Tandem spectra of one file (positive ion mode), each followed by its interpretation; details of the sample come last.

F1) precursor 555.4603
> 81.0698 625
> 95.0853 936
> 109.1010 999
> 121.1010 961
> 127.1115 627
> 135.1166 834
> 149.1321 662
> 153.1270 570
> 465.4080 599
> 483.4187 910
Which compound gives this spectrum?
Formula C33H62O6 ([M+H]+), rings plus double bonds: 3. No structure assigned. tR 4.9 min.
Assigned peaks: 81.0698 C6H9+; 95.0853 C7H11+; 109.1010 C8H13+; 127.1115 C8H15O+; 135.1166 C10H15+; 149.1321 C11H17+; 153.1270 C10H17O+; 465.4080 C33H53O+ loss of H10O5; 483.4187 C33H55O2+ loss of H8O4

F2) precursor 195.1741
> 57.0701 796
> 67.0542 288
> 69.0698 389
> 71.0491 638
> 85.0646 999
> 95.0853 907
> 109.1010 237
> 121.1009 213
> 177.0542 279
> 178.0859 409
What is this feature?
Composition C13H23O+; not identified further. Estimated probability 1.00. tR 5.4 min.
Assigned peaks: 57.0701 C4H9+ loss of C9H14O; 67.0542 C5H7+ loss of C8H16O; 69.0698 C5H9+ loss of C8H14O; 71.0491 C4H7O+ loss of C9H16; 85.0646 C5H9O+ loss of C8H14; 95.0853 C7H11+ loss of C6H12O; 109.1010 C8H13+ loss of C5H10O

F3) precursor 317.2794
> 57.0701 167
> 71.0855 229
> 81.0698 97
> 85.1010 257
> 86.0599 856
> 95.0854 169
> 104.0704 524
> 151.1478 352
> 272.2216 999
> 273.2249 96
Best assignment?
Composition C17H37N2O3+; not identified further. Estimated probability 0.96. tR 5.3 min.
Assigned peaks: 57.0701 C4H9+; 71.0855 C5H11+; 81.0698 C6H9+; 85.1010 C6H13+; 86.0599 C4H8NO+; 95.0854 C7H11+; 104.0704 C4H10NO2+; 151.1478 C11H19+ loss of C6H18N2O3; 272.2216 C15H30NO3+ loss of C2H7N

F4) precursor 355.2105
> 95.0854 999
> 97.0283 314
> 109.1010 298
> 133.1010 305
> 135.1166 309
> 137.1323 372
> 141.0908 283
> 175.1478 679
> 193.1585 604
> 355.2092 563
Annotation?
Composition C19H31O6+; not identified further. Estimated probability 0.99. tR 5.0 min.
Assigned peaks: 95.0854 C7H11+; 97.0283 C5H5O2+; 109.1010 C8H13+; 133.1010 C10H13+; 135.1166 C10H15+; 137.1323 C10H17+; 141.0908 C8H13O2+; 175.1478 C13H19+ loss of C6H12O6; 193.1585 C13H21O+ loss of C6H10O5; 355.2092 C19H31O6+ (precursor)

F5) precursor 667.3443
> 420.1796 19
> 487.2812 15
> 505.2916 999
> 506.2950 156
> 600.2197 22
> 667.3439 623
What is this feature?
Composition C36H52NaO10+; not identified further. Estimated probability 0.93. tR 5.4 min.
Assigned peaks: 505.2916 C30H42NaO5+ loss of C6H10O5; 667.3439 C36H52NaO10+ (precursor)

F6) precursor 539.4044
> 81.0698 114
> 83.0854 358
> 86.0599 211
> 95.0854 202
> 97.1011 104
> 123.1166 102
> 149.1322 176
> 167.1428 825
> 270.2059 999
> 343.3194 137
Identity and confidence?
Composition C30H55N2O6+; not identified further. Estimated probability 0.96. tR 5.4 min.
Assigned peaks: 81.0698 C6H9+; 83.0854 C6H11+; 86.0599 C4H8NO+; 95.0854 C7H11+; 97.1011 C7H13+; 123.1166 C9H15+; 149.1322 C11H17+; 167.1428 C11H19O+; 270.2059 C15H28NO3+; 343.3194 C21H43O3+ loss of C9H12N2O3

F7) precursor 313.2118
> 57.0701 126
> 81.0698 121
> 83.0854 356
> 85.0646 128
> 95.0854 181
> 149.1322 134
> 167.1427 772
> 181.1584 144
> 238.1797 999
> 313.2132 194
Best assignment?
Composition C16H29N2O4+; not identified further. Likely class: Carboxylic acids and derivatives. Estimated probability 0.97. tR 4.9 min.
Assigned peaks: 57.0701 C4H9+; 81.0698 C6H9+; 83.0854 C6H11+; 85.0646 C5H9O+; 95.0854 C7H11+; 149.1322 C11H17+ loss of C5H12N2O4; 167.1427 C11H19O+ loss of C5H10N2O3; 181.1584 C12H21O+ loss of C4H8N2O3; 238.1797 C14H24NO2+ loss of C2H5NO2; 313.2132 C16H29N2O4+ (precursor)

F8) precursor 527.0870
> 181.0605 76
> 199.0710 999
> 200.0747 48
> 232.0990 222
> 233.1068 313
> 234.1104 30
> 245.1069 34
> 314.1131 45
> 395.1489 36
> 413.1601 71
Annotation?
Likely formula C24H22N4O4S3 ([M+H]+, ion C24H23N4O4S3+). Likely class: Indoles and derivatives. Estimated probability 0.91. tR 5.4 min.
Assigned peaks: 181.0605 C8H9N2O3+; 199.0710 C8H11N2O4+

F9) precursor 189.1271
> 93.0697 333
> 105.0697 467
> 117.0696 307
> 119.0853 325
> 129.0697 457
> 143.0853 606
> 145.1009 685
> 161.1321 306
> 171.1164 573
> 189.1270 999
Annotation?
Level 3: related to the [M+H-2H2O]+ ion of Dihydrojasmonic Acid, CCCCCC1C(=O)CCC1CC(=O)O, with +C (+12.0000 Da). 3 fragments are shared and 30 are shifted. Ion formula C13H17O+. The scaffold is a hypothesis. tR 5.3 min.
Assigned peaks: 93.0697 C7H9+ loss of C6H8O; 105.0697 C8H9+ loss of C5H8O; 117.0696 C9H9+ loss of C4H8O; 119.0853 C9H11+ loss of C4H6O; 129.0697 C10H9+ loss of C3H8O; 143.0853 C11H11+ loss of C2H6O; 145.1009 C11H13+ loss of C2H4O; 161.1321 C12H17+ loss of CO; 171.1164 C13H15+ loss of H2O; 189.1270 C13H17O+ (precursor)

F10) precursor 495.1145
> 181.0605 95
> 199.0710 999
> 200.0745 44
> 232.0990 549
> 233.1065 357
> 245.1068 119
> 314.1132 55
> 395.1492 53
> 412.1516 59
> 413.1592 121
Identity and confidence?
Likely formula C24H22N4O4S2 ([M+H]+, ion C24H23N4O4S2+). Estimated probability 0.99. tR 5.3 min.
Assigned peaks: 181.0605 C8H9N2O3+; 199.0710 C8H11N2O4+; 314.1132 C16H16N3O4+ loss of C8H7NS2; 395.1492 C24H19N4O2+ loss of H4O2S2; 413.1592 C24H21N4O3+ loss of H2OS2
Candidates for C24H22N4O4S2 [M+H]+, with the chance of each: bionectin B, CC(O)C12SSC3(C(=O)N1C)C(O)C1(c4c[nH]c5ccccc45)c4ccccc4NC1N3C2=O (43%); none of these (57%)

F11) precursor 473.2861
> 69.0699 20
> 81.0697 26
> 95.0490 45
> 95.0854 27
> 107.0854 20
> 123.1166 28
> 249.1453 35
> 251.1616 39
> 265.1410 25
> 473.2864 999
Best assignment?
Likely formula C26H42O6 ([M+Na]+, ion C26H42NaO6+). Estimated probability 0.98. tR 5.3 min.
Assigned peaks: 69.0699 C5H9+; 81.0697 C6H9+; 95.0490 C6H7O+; 95.0854 C7H11+; 107.0854 C8H11+; 123.1166 C9H15+; 249.1453 C13H22NaO3+; 251.1616 C13H24NaO3+; 265.1410 C13H22NaO4+; 473.2864 C26H42NaO6+ (precursor)

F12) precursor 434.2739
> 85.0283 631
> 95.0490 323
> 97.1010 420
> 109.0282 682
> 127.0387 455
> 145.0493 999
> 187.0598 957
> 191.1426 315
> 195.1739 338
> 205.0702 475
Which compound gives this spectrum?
Likely formula C21H36O8 ([M+NH4]+, ion C21H40NO8+). Estimated probability 0.98. tR 5.3 min.
Assigned peaks: 85.0283 C4H5O2+; 95.0490 C6H7O+; 97.1010 C7H13+; 109.0282 C6H5O2+; 127.0387 C6H7O3+; 145.0493 C6H9O4+; 187.0598 C8H11O5+; 191.1426 C13H19O+; 195.1739 C13H23O+; 205.0702 C8H13O6+

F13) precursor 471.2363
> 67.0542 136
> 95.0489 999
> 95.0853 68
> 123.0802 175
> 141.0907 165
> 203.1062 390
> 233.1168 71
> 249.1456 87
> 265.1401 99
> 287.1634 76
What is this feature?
Composition C27H35O7+; not identified further. Estimated probability 0.99. tR 5.1 min.
Assigned peaks: 67.0542 C5H7+; 95.0489 C6H7O+; 95.0853 C7H11+; 123.0802 C8H11O+; 141.0907 C8H13O2+; 203.1062 C13H15O2+; 233.1168 C14H17O3+; 287.1634 C18H23O3+ loss of C9H12O4

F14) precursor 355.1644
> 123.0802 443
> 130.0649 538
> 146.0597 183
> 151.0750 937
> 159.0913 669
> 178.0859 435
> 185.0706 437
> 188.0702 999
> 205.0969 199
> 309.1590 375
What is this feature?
Composition C20H23N2O4+; not identified further. Estimated probability 1.00. tR 5.2 min.
Assigned peaks: 123.0802 C8H11O+; 130.0649 C9H8N+; 146.0597 C9H8NO+; 151.0750 C9H11O2+; 159.0913 C10H11N2+ loss of C10H12O4; 178.0859 C10H12NO2+ loss of C10H11NO2; 185.0706 C11H9N2O+ loss of C9H14O3; 188.0702 C11H10NO2+ loss of C9H13NO2; 205.0969 C11H13N2O2+ loss of C9H10O2; 309.1590 C19H21N2O2+ loss of CH2O2

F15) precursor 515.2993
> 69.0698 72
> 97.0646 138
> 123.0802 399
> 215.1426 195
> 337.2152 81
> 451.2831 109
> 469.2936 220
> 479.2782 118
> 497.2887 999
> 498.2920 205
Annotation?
Composition C30H43O7+; not identified further. Estimated probability 1.00. tR 5.5 min.
Assigned peaks: 69.0698 C5H9+; 97.0646 C6H9O+; 123.0802 C8H11O+; 215.1426 C15H19O+; 337.2152 C23H29O2+ loss of C7H14O5; 451.2831 C29H39O4+ loss of CH2O2 + H2O; 469.2936 C29H41O5+ loss of CH2O2; 479.2782 C30H39O5+ loss of 2 H2O; 497.2887 C30H41O6+ loss of H2O

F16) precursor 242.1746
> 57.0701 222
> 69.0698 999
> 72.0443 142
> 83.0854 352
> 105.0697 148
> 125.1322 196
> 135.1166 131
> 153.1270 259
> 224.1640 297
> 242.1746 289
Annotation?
Likely formula C13H23NO3 ([M+H]+, ion C13H24NO3+). Estimated probability 0.72. tR 4.9 min.
Assigned peaks: 57.0701 C4H9+ loss of C9H15NO3; 69.0698 C5H9+ loss of C8H15NO3; 72.0443 C3H6NO+ loss of C10H18O2; 83.0854 C6H11+ loss of C7H13NO3; 105.0697 C8H9+ loss of C5H15NO3; 125.1322 C9H17+ loss of C4H7NO3; 135.1166 C10H15+ loss of C3H9NO3; 153.1270 C10H17O+ loss of C3H7NO2; 224.1640 C13H22NO2+ loss of H2O; 242.1746 C13H24NO3+ (precursor)

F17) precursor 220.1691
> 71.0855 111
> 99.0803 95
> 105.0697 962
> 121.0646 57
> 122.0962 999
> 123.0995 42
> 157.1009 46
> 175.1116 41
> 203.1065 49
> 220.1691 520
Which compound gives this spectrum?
Likely formula C14H21NO ([M+H]+, ion C14H22NO+). Likely class: Fatty Acyls. Estimated probability 0.97. tR 5.2 min.
Assigned peaks: 71.0855 C5H11+ loss of C9H11NO; 99.0803 C6H11O+ loss of C8H11N; 105.0697 C8H9+ loss of C6H13NO; 121.0646 C8H9O+ loss of C6H13N; 122.0962 C8H12N+ loss of C6H10O; 157.1009 C12H13+ loss of C2H9NO; 175.1116 C12H15O+ loss of C2H7N; 220.1691 C14H22NO+ (precursor)
Candidates for C14H21NO [M+H]+, with the chance of each: Phenylethylamide 219.2, CCCCCC(=O)NCCc1ccccc1 (13%); none of these (87%)

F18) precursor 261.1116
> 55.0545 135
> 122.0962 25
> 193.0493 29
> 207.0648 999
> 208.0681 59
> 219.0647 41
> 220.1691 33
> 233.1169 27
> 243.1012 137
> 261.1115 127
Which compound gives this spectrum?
Composition C15H17O4+; not identified further. Estimated probability 1.00. tR 5.3 min.
Assigned peaks: 55.0545 C4H7+; 207.0648 C11H11O4+ loss of C4H6; 219.0647 C12H11O4+ loss of C3H6; 243.1012 C15H15O3+ loss of H2O; 261.1115 C15H17O4+ (precursor)

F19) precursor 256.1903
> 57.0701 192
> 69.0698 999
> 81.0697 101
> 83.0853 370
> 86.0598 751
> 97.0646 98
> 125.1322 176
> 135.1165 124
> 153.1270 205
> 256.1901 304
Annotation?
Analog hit: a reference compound | CC(C)(N)COC(=O)CCCCCCCCCO | [M+H]+ | delta -4.0313 | -H4. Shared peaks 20, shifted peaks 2. That gives C14H25NO3 ([M+H]+). Likely change: four fewer hydrogens (two more double bonds or rings). The scaffold is a hypothesis. tR 5.0 min.
Assigned peaks: 57.0701 C4H9+ loss of C10H17NO3; 69.0698 C5H9+ loss of C9H17NO3; 81.0697 C6H9+ loss of C8H17NO3; 83.0853 C6H11+ loss of C8H15NO3; 86.0598 C4H8NO+ loss of C10H18O2; 97.0646 C6H9O+ loss of C8H17NO2; 125.1322 C9H17+ loss of C5H9NO3; 135.1165 C10H15+ loss of C4H11NO3; 153.1270 C10H17O+ loss of C4H9NO2; 256.1901 C14H26NO3+ (precursor)

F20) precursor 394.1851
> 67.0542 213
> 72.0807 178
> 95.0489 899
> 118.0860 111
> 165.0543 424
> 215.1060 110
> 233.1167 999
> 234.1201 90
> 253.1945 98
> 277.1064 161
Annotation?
Composition C20H28NO7+; not identified further. Likely class: Carboxylic acids and derivatives. Estimated probability 0.98. tR 5.1 min.
Assigned peaks: 67.0542 C5H7+; 72.0807 C4H10N+; 95.0489 C6H7O+; 118.0860 C5H12NO2+; 165.0543 C9H9O3+; 215.1060 C14H15O2+ loss of C6H13NO5; 233.1167 C14H17O3+ loss of C6H11NO4; 253.1945 C19H25+ loss of CH3NO7; 277.1064 C15H17O5+ loss of C5H11NO2

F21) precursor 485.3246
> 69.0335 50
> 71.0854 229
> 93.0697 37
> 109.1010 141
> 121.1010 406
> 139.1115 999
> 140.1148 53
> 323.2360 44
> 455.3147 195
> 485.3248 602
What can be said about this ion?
Composition C30H45O5+; not identified further. Estimated probability 0.99. tR 5.2 min.
Assigned peaks: 69.0335 C4H5O+; 71.0854 C5H11+; 109.1010 C8H13+; 139.1115 C9H15O+; 323.2360 C23H31O+ loss of C7H14O4; 455.3147 C29H43O4+ loss of CH2O; 485.3248 C30H45O5+ (precursor)

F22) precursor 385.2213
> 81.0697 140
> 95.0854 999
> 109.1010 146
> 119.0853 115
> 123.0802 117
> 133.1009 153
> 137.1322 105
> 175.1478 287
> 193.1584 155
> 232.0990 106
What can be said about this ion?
Composition C20H33O7+; not identified further. Estimated probability 1.00. tR 5.1 min.
Assigned peaks: 81.0697 C6H9+; 95.0854 C7H11+; 109.1010 C8H13+; 119.0853 C9H11+; 123.0802 C8H11O+; 133.1009 C10H13+; 137.1322 C10H17+; 175.1478 C13H19+; 193.1584 C13H21O+ loss of C7H12O6

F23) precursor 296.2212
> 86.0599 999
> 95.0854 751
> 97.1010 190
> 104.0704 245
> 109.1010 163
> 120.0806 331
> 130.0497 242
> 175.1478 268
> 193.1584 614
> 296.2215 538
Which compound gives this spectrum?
Composition C17H30NO3+; not identified further. Estimated probability 1.00. tR 5.2 min.
Assigned peaks: 86.0599 C4H8NO+; 95.0854 C7H11+; 97.1010 C7H13+ loss of C10H17NO3; 104.0704 C4H10NO2+ loss of C13H20O; 109.1010 C8H13+ loss of C9H17NO3; 120.0806 C8H10N+ loss of C9H20O3; 130.0497 C5H8NO3+ loss of C12H22; 175.1478 C13H19+ loss of C4H11NO3; 193.1584 C13H21O+ loss of C4H9NO2; 296.2215 C17H30NO3+ (precursor)

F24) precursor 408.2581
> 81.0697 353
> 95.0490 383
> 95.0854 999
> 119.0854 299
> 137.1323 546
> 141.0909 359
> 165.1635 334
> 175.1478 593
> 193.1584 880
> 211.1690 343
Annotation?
Likely formula C19H34O8 ([M+NH4]+, ion C19H38NO8+). Estimated probability 0.99. tR 5.0 min.
Assigned peaks: 81.0697 C6H9+; 95.0490 C6H7O+; 95.0854 C7H11+; 119.0854 C9H11+; 137.1323 C10H17+; 141.0909 C8H13O2+; 165.1635 C12H21+; 175.1478 C13H19+; 193.1584 C13H21O+; 211.1690 C13H23O2+ loss of C6H15NO6

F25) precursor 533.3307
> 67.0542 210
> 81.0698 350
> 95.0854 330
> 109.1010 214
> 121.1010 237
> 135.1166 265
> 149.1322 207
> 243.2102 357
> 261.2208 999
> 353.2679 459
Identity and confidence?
Likely formula C27H48O10 ([M+H]+, ion C27H49O10+). Estimated probability 0.96. tR 5.3 min.
Assigned peaks: 67.0542 C5H7+; 81.0698 C6H9+; 95.0854 C7H11+; 109.1010 C8H13+; 135.1166 C10H15+; 149.1322 C11H17+; 243.2102 C18H27+; 261.2208 C18H29O+; 353.2679 C21H37O4+ loss of C6H12O6

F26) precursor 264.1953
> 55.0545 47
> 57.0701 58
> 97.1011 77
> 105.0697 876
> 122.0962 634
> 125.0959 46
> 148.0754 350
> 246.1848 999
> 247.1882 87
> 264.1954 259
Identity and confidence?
Level 3: related to the [M+H]+ ion of 3-hydroxynonanoyl phenethylamine, CCCCCCC(O)CC(=O)NCCc1ccccc1, with -CH2 (-14.0157 Da). 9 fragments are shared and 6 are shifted. Ion C16H26NO2+, neutral C16H25NO2. Probably one CH2 fewer (demethylated form or lower homolog); the site is not known. The scaffold is a hypothesis. tR 5.1 min.
Assigned peaks: 55.0545 C4H7+; 57.0701 C4H9+; 97.1011 C7H13+ loss of C9H13NO2; 105.0697 C8H9+ loss of C8H17NO2; 122.0962 C8H12N+ loss of C8H14O2; 125.0959 C8H13O+ loss of C8H13NO; 148.0754 C9H10NO+ loss of C7H16O; 246.1848 C16H24NO+ loss of H2O; 264.1954 C16H26NO2+ (precursor)

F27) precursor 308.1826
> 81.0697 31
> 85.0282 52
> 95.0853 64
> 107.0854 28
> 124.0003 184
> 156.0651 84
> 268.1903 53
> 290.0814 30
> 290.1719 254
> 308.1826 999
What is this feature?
Likely formula C15H27NO4 ([M+Na]+, ion C15H27NNaO4+). Estimated probability 0.94. tR 5.0 min.
Assigned peaks: 81.0697 C6H9+; 85.0282 C4H5O2+; 95.0853 C7H11+; 107.0854 C8H11+; 124.0003 C3H3NNaO3+ loss of C12H24O; 156.0651 C7H10NO3+ loss of C8H17NaO; 268.1903 C15H26NO3+ loss of HNaO; 290.1719 C15H25NNaO3+ loss of H2O; 308.1826 C15H27NNaO4+ (precursor)

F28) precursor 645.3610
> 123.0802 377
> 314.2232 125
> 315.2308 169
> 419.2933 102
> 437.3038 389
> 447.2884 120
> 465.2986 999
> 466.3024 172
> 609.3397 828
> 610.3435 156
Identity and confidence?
Composition C36H53O10+; not identified further. Estimated probability 0.99. tR 5.3 min.
Assigned peaks: 123.0802 C8H11O+; 314.2232 C21H30O2+•; 315.2308 C21H31O2+; 419.2933 C29H39O2+; 437.3038 C29H41O3+; 447.2884 C30H39O3+ loss of C6H14O7; 465.2986 C30H41O4+ loss of C6H12O6; 609.3397 C36H49O8+ loss of 2 H2O

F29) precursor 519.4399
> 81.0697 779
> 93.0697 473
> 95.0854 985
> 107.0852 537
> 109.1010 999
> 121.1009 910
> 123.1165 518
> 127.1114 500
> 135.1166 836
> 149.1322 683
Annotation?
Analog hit: Panaxadiol | CC1(C)CCCC(C)(C2CCC3(C)C2C(O)CC2C4(C)CCC(O)C(C)(C)C4CCC23C)O1 | [M+H]+ | delta +58.0419 | +C3H6O. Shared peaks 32, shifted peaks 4. So [M+H]+ of C33H58O4. The link is tentative. tR 4.9 min.
Assigned peaks: 81.0697 C6H9+; 93.0697 C7H9+; 95.0854 C7H11+; 107.0852 C8H11+; 109.1010 C8H13+; 123.1165 C9H15+; 127.1114 C8H15O+; 135.1166 C10H15+; 149.1322 C11H17+

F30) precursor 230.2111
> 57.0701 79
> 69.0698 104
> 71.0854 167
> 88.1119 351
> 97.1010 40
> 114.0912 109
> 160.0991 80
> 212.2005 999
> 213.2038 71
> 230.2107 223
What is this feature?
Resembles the [M+H]+ spectrum of 3-hydroxynonanoyl amylamine (CCCCCCC(O)CC(=O)NCCCCC, m/z 244.2271); the precursor differs by -CH2. (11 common, 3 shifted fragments) So [M+H]+ of C13H27NO2. Most simply one CH2 fewer (demethylated form or lower homolog), position undetermined. The formula is firmer than the structure. tR 5.1 min.
Assigned peaks: 57.0701 C4H9+ loss of C9H19NO2; 69.0698 C5H9+ loss of C8H19NO2; 71.0854 C5H11+ loss of C8H17NO2; 88.1119 C5H14N+ loss of C8H14O2; 97.1010 C7H13+ loss of C6H15NO2; 114.0912 C6H12NO+ loss of C7H16O; 212.2005 C13H26NO+ loss of H2O; 230.2107 C13H28NO2+ (precursor)

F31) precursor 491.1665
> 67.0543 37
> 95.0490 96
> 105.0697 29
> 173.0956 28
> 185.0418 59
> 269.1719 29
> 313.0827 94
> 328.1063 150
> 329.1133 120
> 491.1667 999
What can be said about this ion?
Likely formula C26H28O8 ([M+Na]+, ion C26H28NaO8+). Estimated probability 0.99. tR 4.9 min.
Assigned peaks: 67.0543 C5H7+; 95.0490 C6H7O+; 105.0697 C8H9+; 173.0956 C12H13O+; 185.0418 C6H10NaO5+; 313.0827 C19H14NaO3+ loss of C7H14O5; 328.1063 C20H17NaO3+•; 329.1133 C20H18NaO3+ loss of C6H10O5; 491.1667 C26H28NaO8+ (precursor)
Candidates for C26H28O8 [M+Na]+, with the chance of each: Cucurbitarin C, COc1cc(-c2ccccc2)c(OC2OC(CO)C(O)C(O)C2O)c(OC)c1-c1ccccc1 (10%); none of these (90%)

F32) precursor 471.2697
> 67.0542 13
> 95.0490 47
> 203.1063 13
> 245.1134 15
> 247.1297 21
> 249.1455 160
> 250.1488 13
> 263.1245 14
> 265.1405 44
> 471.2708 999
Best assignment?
Likely formula C26H40O6 ([M+Na]+, ion C26H40NaO6+). Estimated probability 0.99. tR 5.2 min.
Assigned peaks: 67.0542 C5H7+; 95.0490 C6H7O+; 203.1063 C13H15O2+; 245.1134 C13H18NaO3+; 247.1297 C13H20NaO3+; 249.1455 C13H22NaO3+; 263.1245 C13H20NaO4+; 265.1405 C13H22NaO4+; 471.2708 C26H40NaO6+ (precursor)

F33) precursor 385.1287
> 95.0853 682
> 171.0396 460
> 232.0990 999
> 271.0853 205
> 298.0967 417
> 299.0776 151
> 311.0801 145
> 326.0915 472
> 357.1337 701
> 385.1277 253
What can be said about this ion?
Likely formula C22H16N4O3 ([M+H]+, ion C22H17N4O3+). Likely class: Indoles and derivatives. Estimated probability 0.96. tR 5.0 min.
Assigned peaks: 232.0990 C16H12N2+•; 271.0853 C18H11N2O+ loss of C4H6N2O2; 298.0967 C19H12N3O+ loss of C3H5NO2; 311.0801 C20H11N2O2+ loss of C2H6N2O; 326.0915 C20H12N3O2+ loss of C2H5NO; 357.1337 C21H17N4O2+ loss of CO; 385.1277 C22H17N4O3+ (precursor)
Candidates for C22H16N4O3 [M+H]+, with the chance of each: Gliocladin C, CN1C(=O)C(=O)N2C(=CC3(c4c[nH]c5ccccc45)c4ccccc4NC23)C1=O (15%); none of these (85%)

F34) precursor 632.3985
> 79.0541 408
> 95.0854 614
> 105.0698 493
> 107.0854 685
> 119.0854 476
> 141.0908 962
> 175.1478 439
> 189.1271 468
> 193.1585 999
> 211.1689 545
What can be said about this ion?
Likely formula C32H54O11 ([M+NH4]+, ion C32H58NO11+). Another ion of the same compound would help confirm this. Estimated probability 0.82. tR 5.4 min.
Assigned peaks: 79.0541 C6H7+; 95.0854 C7H11+; 105.0698 C8H9+; 107.0854 C8H11+; 119.0854 C9H11+; 141.0908 C8H13O2+; 175.1478 C13H19+; 189.1271 C13H17O+; 193.1585 C13H21O+; 211.1689 C13H23O2+

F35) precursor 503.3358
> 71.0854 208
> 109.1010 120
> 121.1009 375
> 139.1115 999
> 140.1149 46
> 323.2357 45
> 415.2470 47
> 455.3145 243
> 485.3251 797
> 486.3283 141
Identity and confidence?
Composition C30H47O6+; not identified further. Estimated probability 0.99. tR 5.2 min.
Assigned peaks: 71.0854 C5H11+; 109.1010 C8H13+; 139.1115 C9H15O+; 323.2357 C23H31O+ loss of C7H16O5; 415.2470 C25H35O5+ loss of C5H12O; 455.3145 C29H43O4+ loss of CH4O2; 485.3251 C30H45O5+ loss of H2O

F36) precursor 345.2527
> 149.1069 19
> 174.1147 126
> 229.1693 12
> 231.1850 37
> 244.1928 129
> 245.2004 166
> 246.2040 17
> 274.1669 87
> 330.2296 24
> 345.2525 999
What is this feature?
Likely formula C21H32N2O2 ([M+H]+, ion C21H33N2O2+). Estimated probability 0.76. tR 5.1 min.
Assigned peaks: 149.1069 C9H13N2+ loss of C12H20O2; 174.1147 C11H14N2+•; 229.1693 C15H21N2+ loss of C6H12O2; 231.1850 C15H23N2+ loss of C6H10O2; 244.1928 C16H24N2+•; 245.2004 C16H25N2+ loss of C5H8O2; 274.1669 C16H22N2O2+•; 330.2296 C20H30N2O2+•; 345.2525 C21H33N2O2+ (precursor)

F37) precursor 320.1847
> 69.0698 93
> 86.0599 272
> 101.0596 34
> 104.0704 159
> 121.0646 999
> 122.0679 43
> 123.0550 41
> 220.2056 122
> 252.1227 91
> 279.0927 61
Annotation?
Likely formula C18H25NO4 ([M+H]+, ion C18H26NO4+). Estimated probability 0.96. tR 5.0 min.
Assigned peaks: 69.0698 C5H9+; 86.0599 C4H8NO+; 104.0704 C4H10NO2+; 121.0646 C8H9O+ loss of C10H17NO3; 220.2056 C15H26N+ loss of C3O4; 252.1227 C13H18NO4+ loss of C5H8

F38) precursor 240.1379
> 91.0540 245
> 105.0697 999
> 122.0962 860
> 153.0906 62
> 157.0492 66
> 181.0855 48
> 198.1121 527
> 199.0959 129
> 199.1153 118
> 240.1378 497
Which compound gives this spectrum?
Likely formula C16H17NO ([M+H]+, ion C16H18NO+). Estimated probability 0.96. tR 5.0 min.
Assigned peaks: 91.0540 C7H7+ loss of C9H11NO; 105.0697 C8H9+ loss of C8H9NO; 122.0962 C8H12N+ loss of C8H6O; 240.1378 C16H18NO+ (precursor)
Candidates for C16H17NO [M+H]+, with the chance of each: 2-phenyl-N-(2-phenylethyl)acetamide, O=C(Cc1ccccc1)NCCc1ccccc1 (13%); none of these (87%)

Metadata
Organism: Alternaria
MS platform: Q Exactive
Study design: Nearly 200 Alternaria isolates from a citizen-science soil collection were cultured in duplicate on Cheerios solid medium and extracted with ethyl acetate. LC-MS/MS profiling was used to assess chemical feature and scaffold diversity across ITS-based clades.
Time: 3 weeks
Method: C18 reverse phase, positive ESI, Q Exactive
Extract: ethyl acetate
Material: fungal culture extract
Study: Chemical and Genetic Fungal Diversity
Tags: LCMS, ALTERNARIA
Repository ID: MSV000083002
